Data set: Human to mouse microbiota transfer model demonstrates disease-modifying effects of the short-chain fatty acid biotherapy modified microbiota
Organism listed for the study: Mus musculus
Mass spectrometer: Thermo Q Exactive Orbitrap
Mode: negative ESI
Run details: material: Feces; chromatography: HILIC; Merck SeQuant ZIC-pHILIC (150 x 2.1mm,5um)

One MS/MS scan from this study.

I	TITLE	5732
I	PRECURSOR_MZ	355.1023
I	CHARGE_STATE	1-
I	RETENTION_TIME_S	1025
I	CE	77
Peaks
- (194.034 999) [C4H9N3O4P- (C6H11NO4 lost)]
- (249.039 235) [C6H10N4O5P- (C4H10O3 lost)]
- (247.060 198) [C7H12N4O4P- (C3H8O4 lost)]
- (355.102 131) [C10H20N4O8P- precursor]
- (220.049 113) [C6H11N3O4P- (C4H9NO4 lost)]
- (265.071 90) [C7H14N4O5P- (C3H6O3 lost)]
- (96.020 76) [C3H2N3O-]
- (195.037 68)
- (157.062 55) [C6H9N2O3- (C4H11N2O5P lost)]
- (67.030 54) [C3H3N2-]
- (131.083 51) [C5H11N2O2-]
- (156.078 43) [C6H10N3O2- (C4H10NO6P lost)]
- (263.055 42) [C7H12N4O5P- (C3H8O3 lost)]
- (114.056 35)
- (250.043 35)
- (251.053 31)
- (277.072 29)
- (112.040 27)
- (238.059 24)
- (248.063 24)
- (196.049 23)
- (110.036 22)
- (197.033 21)
- (112.052 20)
- (212.035 19)
- (185.057 19)
- (214.120 19)
- (293.062 19)
- (167.094 19)
- (141.067 18)
- (98.036 17)
- (223.049 16)
- (95.025 16)
- (323.069 15)
- (159.077 15)
- (98.024 15)
END
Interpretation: The ion is best explained as C10H20N4O8P-.
